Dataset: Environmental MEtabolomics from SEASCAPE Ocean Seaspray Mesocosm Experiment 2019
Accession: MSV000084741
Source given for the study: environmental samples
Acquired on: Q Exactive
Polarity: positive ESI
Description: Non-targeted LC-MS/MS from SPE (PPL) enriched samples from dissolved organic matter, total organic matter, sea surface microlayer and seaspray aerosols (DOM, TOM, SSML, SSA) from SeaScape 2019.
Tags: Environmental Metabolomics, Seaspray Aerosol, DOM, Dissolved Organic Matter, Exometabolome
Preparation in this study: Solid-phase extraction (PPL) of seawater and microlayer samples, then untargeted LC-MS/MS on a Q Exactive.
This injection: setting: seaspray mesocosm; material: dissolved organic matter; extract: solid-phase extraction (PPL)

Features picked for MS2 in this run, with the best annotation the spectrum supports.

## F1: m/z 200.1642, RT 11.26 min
200.1644|96[precursor] 194.0688|7 188.0575|7 116.0704|100[C5H10NO2+ (loss of C6H12)] 102.1272|5[C6H16N+ (loss of C5H6O2)] 85.1011|7[C6H13+] 84.0442|94[C4H6NO+] 56.0492|4[C3H6N+]
Which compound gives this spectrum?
Likely formula C11H21NO2 ([M+H]+, ion C11H22NO2+).

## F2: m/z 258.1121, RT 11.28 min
258.1126|100[precursor] 243.1128|2 243.0874|2 240.9557|3 240.1014|2[C15H14NO2+ (loss of H2O)] 238.0422|2 230.1172|46[C14H16NO2+ (loss of CO)] 230.0811|2[C13H12NO3+ (loss of C2H4)] 229.1338|2 216.1012|2[C13H14NO2+ (loss of C2H2O)] 215.0922|2 214.0406|2 212.1060|5[C14H14NO+ (loss of CH2O2)] 202.1222|18[C13H16NO+ (loss of C2O2)] 202.0862|7[C12H12NO2+ (loss of C3H4O)] 201.0774|2 190.0859|4[C11H12NO2+ (loss of C4H4O)] 188.1061|4[C12H14NO+ (loss of C3H2O2)] 187.0981|2 184.1098|2 174.1270|3[C12H16N+ (loss of C3O3)] 174.0912|3[C11H12NO+ (loss of C4H4O2)] 164.0703|17[C9H10NO2+ (loss of C6H6O)] 162.0523|2 160.0734|2 150.0912|3[C9H12NO+] 138.0888|4 122.0572|6
Identity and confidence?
Likely formula C15H15NO3 ([M+H]+, ion C15H16NO3+).

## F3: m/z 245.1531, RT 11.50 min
245.1518|100[precursor] 239.0489|6 230.1104|8 227.1423|14[C16H19O+ (loss of H2O)] 227.1055|11 225.0337|11 217.1206|11 217.0980|10 209.1328|7[C16H17+ (loss of 2 H2O)] 203.1169|5 203.1031|7 199.1476|11[C15H19+ (loss of CH2O2)] 199.1112|10[C14H15O+ (loss of C2H6O)] 197.1321|8[C15H17+ (loss of CH4O2)] 189.1257|5 189.0896|6 185.1322|14[C14H17+ (loss of C2H4O2)] 185.0957|12[C13H13O+ (loss of C3H8O)] 185.0583|4 175.1105|5[C12H15O+ (loss of C4H6O)] 171.1162|10[C13H15+ (loss of C3H6O2)] 171.0806|7[C12H11O+ (loss of C4H10O)] 159.0788|5 157.1009|13[C12H13+ (loss of C4H8O2)] 143.0854|8[C11H11+] 133.0999|5 131.0846|5[C10H11+] 105.0688|4[C8H9+]
What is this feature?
The ion is C16H21O2+.

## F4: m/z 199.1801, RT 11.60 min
199.1803|94[precursor] 117.1020|6[C5H13N2O+ (loss of C6H10)] 100.0754|52[C5H10NO+ (loss of C6H13N)] 83.0852|6[C6H11+] 74.0961|100[C4H12N+] 72.0442|3
Which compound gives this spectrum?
Likely formula C11H22N2O ([M+H]+, ion C11H23N2O+).
Chance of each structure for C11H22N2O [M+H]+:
3-cyclohexyl-1,1-diethylurea, CCN(CC)C(=O)NC1CCCCC1: 20%
not listed: 80%

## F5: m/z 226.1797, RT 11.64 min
226.1799|100[precursor] 208.1694|58[C13H22NO+ (loss of H2O)] 207.9879|2 198.1848|3[C12H24NO+ (loss of CO)] 180.1745|13[C12H22N+ (loss of CH2O2)] 179.9935|4 138.0911|3[C8H12NO+ (loss of C5H12O)]
What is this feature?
Likely formula C13H23NO2 ([M+H]+, ion C13H24NO2+).

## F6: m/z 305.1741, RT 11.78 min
305.1722|57[precursor] 287.1647|44 269.1543|28 263.1631|20[C16H23O3+ (loss of C2H2O)] 259.1689|22[C17H23O2+ (loss of CH2O2)] 245.1526|48[C16H21O2+ (loss of C2H4O2)] 245.1133|20 231.1005|22[C14H15O3+ (loss of C4H10O)] 229.1221|19[C15H17O2+ (loss of C3H8O2)] 227.1425|29[C16H19O+ (loss of C2H6O3)] 227.1065|16[C15H15O2+ (loss of C3H10O2)] 217.1227|14[C14H17O2+ (loss of C4H8O2)] 203.1067|21[C13H15O2+] 193.0857|75[C11H13O3+] 185.0956|14[C13H13O+] 175.1113|14[C12H15O+] 165.0906|33[C10H13O2+] 161.0960|14[C11H13O+] 159.0433|14[C10H7O2+] 151.0750|19[C9H11O2+] 147.0808|14[C10H11O+] 139.0758|15[C8H11O2+] 135.0809|14[C9H11O+] 125.0961|16[C8H13O+] 121.1008|15[C9H13+] 111.0801|71[C7H11O+] 105.0332|100[C7H5O+] 95.0852|16[C7H11+]
Best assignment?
The ion is C18H25O4+.

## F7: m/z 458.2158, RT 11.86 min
458.2168|27[precursor] 440.2060|100[C25H30NO6+ (loss of H2O)] 414.2274|19[C24H32NO5+ (loss of CO2)] 412.2128|4 396.2166|18[C24H30NO4+ (loss of CH2O3)] 394.2010|3 368.2217|8[C23H30NO3+ (loss of C2H2O4)] 303.0732|5 278.0658|7[C13H12NO6+] 253.1915|3 222.0394|32[C10H8NO5+] 206.0443|6[C10H8NO4+] 178.0490|3
What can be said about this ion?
Likely formula C25H31NO7 ([M+H]+, ion C25H32NO7+).
Chance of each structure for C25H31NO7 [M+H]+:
Thallusin, CC1(C)CCCC2(C)C1CCC1(C)OC(C(=O)O)=C(c3ccc(C(=O)O)nc3C(=O)O)CC12: 34%
not listed: 66%

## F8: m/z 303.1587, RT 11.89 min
303.1582|32[precursor] 285.1822|12 285.1469|71 267.1377|25[C18H19O2+ (loss of 2 H2O)] 261.1478|9[C16H21O3+ (loss of C2H2O)] 257.1537|11[C17H21O2+ (loss of CH2O2)] 247.0961|100[C14H15O4+ (loss of C4H8)] 243.1372|34[C16H19O2+ (loss of C2H4O2)] 239.1422|6[C17H19O+ (loss of CH2O2 + H2O)] 229.1178|8 227.1056|10[C15H15O2+ (loss of C3H8O2)] 225.1273|24[C16H17O+ (loss of C2H6O3)] 219.1014|16[C13H15O3+ (loss of C5H8O)] 217.0853|17[C13H13O3+ (loss of C5H10O)] 215.1418|6[C15H19O+ (loss of C3H4O3)] 215.1051|8 205.0853|19[C12H13O3+ (loss of C6H10O)] 201.1271|10[C14H17O+] 201.0908|9[C13H13O2+] 197.0953|7[C14H13O+] 187.0750|37[C12H11O2+] 177.0911|8[C11H13O2+] 169.0492|10[C8H9O4+] 159.0809|8[C11H11O+] 151.0754|7[C9H11O2+] 149.0593|7[C9H9O2+] 147.0806|6[C10H11O+] 137.0592|8[C8H9O2+]
Annotation?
The ion is C18H23O4+.

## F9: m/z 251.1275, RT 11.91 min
236.1180|14 236.0830|8 233.1535|8 223.1497|9 223.1116|18 209.1167|100[C12H17O3+ (loss of C2H2O)] 209.0961|10 205.1214|10[C13H17O2+ (loss of CH2O2)] 205.1009|14 199.0588|11 195.1166|11 193.0856|61[C11H13O3+ (loss of C3H6O)] 193.0496|17[C10H9O4+ (loss of C4H10)] 191.1423|19 191.1062|27[C12H15O2+ (loss of C2H4O2)] 177.1267|10[C12H17O+ (loss of C2H2O3)] 177.0900|12[C11H13O2+ (loss of C3H6O2)] 177.0479|9 167.0702|18[C9H11O3+ (loss of C5H8O)] 165.0909|9[C10H13O2+ (loss of C4H6O2)] 163.1108|9[C11H15O+ (loss of C3H4O3)] 153.0908|9[C9H13O2+ (loss of C5H6O2)] 149.0961|17[C10H13O+] 145.1009|12[C11H13+] 137.0956|8[C9H13O+] 125.0232|37[C6H5O3+] 121.1009|11[C9H13+] 83.0854|11[C6H11+]
Identity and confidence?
Likely formula C14H18O4 ([M+H]+, ion C14H19O4+).

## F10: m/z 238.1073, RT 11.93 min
238.1070|46[precursor] 210.0759|100[C10H12NO4+ (loss of C2H4)] 178.0494|4
Identity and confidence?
The ion is C12H16NO4+.
Chance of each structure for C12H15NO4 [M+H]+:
5-O-ethyl 3-O-methyl 2,6-dimethylpyridine-3,5-dicarboxylate, CCOC(=O)c1cc(C(=O)OC)c(C)nc1C: 21%
not listed: 79%

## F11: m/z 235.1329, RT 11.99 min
235.1322|100[precursor] 220.1236|8 220.0881|8 217.1586|6 217.1223|17[C14H17O2+ (loss of H2O)] 207.1351|9 207.1193|9 207.0795|8 203.1056|7[C13H15O2+ (loss of CH4O)] 193.1224|20[C12H17O2+ (loss of C2H2O)] 189.1271|16[C13H17O+ (loss of CH2O2)] 179.0712|7 177.0911|9[C11H13O2+ (loss of C3H6O)] 175.1485|6 175.1117|27[C12H15O+ (loss of C2H4O2)] 175.0753|14[C11H11O2+ (loss of C3H8O)] 171.1166|6[C13H15+ (loss of CH2O2 + H2O)] 161.1321|7[C12H17+ (loss of C2H2O3)] 161.0962|20[C11H13O+ (loss of C3H6O2)] 157.1014|7[C12H13+ (loss of C2H6O3)] 151.0752|14[C9H11O2+ (loss of C5H8O)] 151.0322|6 149.0234|14[C8H5O3+ (loss of C6H14)] 147.1163|11[C11H15+ (loss of C3H4O3)] 147.0803|9[C10H11O+ (loss of C4H8O2)] 133.1010|8[C10H13+] 119.0856|8[C9H11+] 109.0279|7[C6H5O2+]
Which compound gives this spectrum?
The ion is C14H19O3+.

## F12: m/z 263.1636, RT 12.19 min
263.1631|100[precursor] 245.1532|34[C16H21O2+ (loss of H2O)] 227.1429|12[C16H19O+ (loss of 2 H2O)] 217.1583|11[C15H21O+ (loss of CH2O2)] 217.1215|9[C14H17O2+ (loss of C2H6O)] 217.1006|7 207.1007|8[C12H15O3+ (loss of C4H8)] 203.1425|18[C14H19O+ (loss of C2H4O2)] 203.1063|21[C13H15O2+ (loss of C3H8O)] 201.1271|9[C14H17O+ (loss of C2H6O2)] 199.1482|7[C15H19+ (loss of CH2O2 + H2O)] 189.1266|10[C13H17O+ (loss of C3H6O2)] 189.0909|15[C12H13O2+ (loss of C4H10O)] 185.1322|12[C14H17+ (loss of C2H6O3)] 185.0952|7[C13H13O+ (loss of C3H10O2)] 179.1066|11[C11H15O2+ (loss of C5H8O)] 175.1116|10[C12H15O+ (loss of C4H8O2)] 165.0909|7[C10H13O2+ (loss of C6H10O)] 161.0960|19[C11H13O+] 157.1014|7[C12H13+] 149.0957|13[C10H13O+] 147.0802|10[C10H11O+] 137.0959|10[C9H13O+] 137.0597|8[C8H9O2+] 135.0805|9[C9H11O+] 133.1011|10[C10H13+] 121.1012|7[C9H13+] 119.0854|11[C9H11+]
What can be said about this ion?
Likely formula C16H22O3 ([M+H]+, ion C16H23O3+).

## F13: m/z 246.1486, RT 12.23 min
246.1491|23[precursor] 228.1402|3 219.0651|12 201.0905|14[C13H13O2+ (loss of C2H7N)] 201.0544|13 200.1066|8[C13H14NO+ (loss of C2H6O)] 173.0596|9[C11H9O2+ (loss of C4H11N)] 142.0860|100[C7H12NO2+] 133.0650|8[C9H9O+] 117.0696|80[C9H9+] 115.0387|13 72.0441|4[C3H6NO+] 58.0648|5[C3H8N+]
What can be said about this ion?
The ion is C15H20NO2+.

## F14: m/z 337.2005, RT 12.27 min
337.1998|42[precursor] 305.1749|11[C18H25O4+ (loss of CH4O)] 287.1642|4[C18H23O3+ (loss of CH6O2)] 235.1327|100[C14H19O3+] 217.1224|4[C14H17O2+] 207.1379|12[C13H19O2+] 189.1273|9[C13H17O+] 161.0958|4 151.0753|32[C9H11O2+] 149.0233|4[C8H5O3+] 129.0545|6[C6H9O3+] 97.0282|18[C5H5O2+]
Which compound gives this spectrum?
The ion is C19H29O5+.

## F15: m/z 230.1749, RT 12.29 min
212.1642|100[C12H22NO2+ (loss of H2O)] 156.1017|25[C8H14NO2+ (loss of C4H10O)] 130.1588|7[C8H20N+] 100.0390|7[C4H6NO2+]
Annotation?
Likely formula C12H23NO3 ([M+H]+, ion C12H24NO3+).
Chance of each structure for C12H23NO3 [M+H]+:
4-(dibutylamino)-4-oxobutanoic acid, CCCCN(CCCC)C(=O)CCC(=O)O: 32%
4-(octylamino)-4-oxobutanoic acid, CCCCCCCCNC(=O)CCC(=O)O: 4%
4-[bis(2-methylpropyl)amino]-4-oxobutanoic acid, CC(C)CN(CC(C)C)C(=O)CCC(=O)O: 4%
not listed: 60%

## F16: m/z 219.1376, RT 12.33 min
219.1377|64[precursor] 201.1269|4[C14H17O+ (loss of H2O)] 191.1427|12[C13H19O+ (loss of CO)] 177.0907|5[C11H13O2+ (loss of C3H6)] 173.1322|100[C13H17+ (loss of CH2O2)] 163.0753|3 159.1167|5[C12H15+ (loss of C2H4O2)] 159.0802|4[C11H11O+ (loss of C3H8O)] 158.1089|3 147.1167|4[C11H15+ (loss of C3H4O2)] 145.1010|26[C11H13+ (loss of C3H6O2)] 133.1008|3 131.0853|18[C10H11+ (loss of C4H8O2)] 119.0853|5[C9H11+]
Annotation?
The ion is C14H19O2+.

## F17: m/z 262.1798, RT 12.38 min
262.1797|100[precursor] 245.1725|17 245.1522|49[C16H21O2+ (loss of NH3)] 245.1125|15 227.1419|15[C16H19O+ (loss of H2O + NH3)] 221.1512|20 221.1160|18 217.1578|19[C15H21O+ (loss of CH3NO)] 217.1213|18[C14H17O2+ (loss of C2H7N)] 207.1005|29 205.1219|19[C13H17O2+ (loss of C3H7N)] 203.1427|38[C14H19O+ (loss of C2H5NO)] 203.1062|51[C13H15O2+ (loss of C3H9N)] 189.1263|19[C13H17O+ (loss of C3H7NO)] 189.0907|38[C12H13O2+ (loss of C4H11N)] 185.1317|21[C14H17+ (loss of C2H7NO2)] 179.1060|29[C11H15O2+ (loss of C5H9N)] 177.0906|18[C11H13O2+ (loss of C5H11N)] 175.1111|23[C12H15O+ (loss of C4H9NO)] 165.0907|16[C10H13O2+ (loss of C6H11N)] 161.0956|50[C11H13O+] 159.1163|15[C12H15+] 157.1011|18[C12H13+] 149.0960|16[C10H13O+] 147.0802|29[C10H11O+] 137.0590|20[C8H9O2+] 133.1007|21[C10H13+] 119.0856|17[C9H11+]
Which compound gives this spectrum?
Best ion formula, uncertain: C16H24NO2+.

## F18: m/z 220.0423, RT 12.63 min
220.0433|33[precursor] 202.0319|100[C11H8NOS+ (loss of H2O)] 174.0370|21[C10H8NS+ (loss of CH2O2)]
Annotation?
Likely formula C11H9NO2S ([M+H]+, ion C11H10NO2S+).

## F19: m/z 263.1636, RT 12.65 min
263.1630|100[precursor] 245.1528|19[C16H21O2+ (loss of H2O)] 245.0955|6 235.1127|6 227.1435|6[C16H19O+ (loss of 2 H2O)] 221.1536|6[C14H21O2+ (loss of C2H2O)] 217.1582|8[C15H21O+ (loss of CH2O2)] 207.1010|14[C12H15O3+ (loss of C4H8)] 203.1426|20[C14H19O+ (loss of C2H4O2)] 203.1065|13[C13H15O2+ (loss of C3H8O)] 190.0317|9 189.1271|8[C13H17O+ (loss of C3H6O2)] 189.0902|17[C12H13O2+ (loss of C4H10O)] 185.1321|8[C14H17+ (loss of C2H6O3)] 185.0961|5[C13H13O+ (loss of C3H10O2)] 179.1059|8[C11H15O2+ (loss of C5H8O)] 175.1112|7[C12H15O+ (loss of C4H8O2)] 161.0958|18[C11H13O+] 157.1006|6[C12H13+] 149.0958|7[C10H13O+] 147.0801|13[C10H11O+] 143.0856|6[C11H11+] 143.0489|7[C10H7O+] 137.0958|6[C9H13O+] 135.0798|7[C9H11O+] 133.1007|9[C10H13+] 119.0849|7[C9H11+] 105.0330|7[C7H5O+]
What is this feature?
The ion is C16H23O3+.

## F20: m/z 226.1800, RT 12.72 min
226.1800|50[precursor] 198.1851|100[C12H24NO+ (loss of CO)] 170.1174|5[C9H16NO2+ (loss of C4H8)] 142.1225|7[C8H16NO+ (loss of C5H8O)]
Which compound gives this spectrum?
The ion is C13H24NO2+.
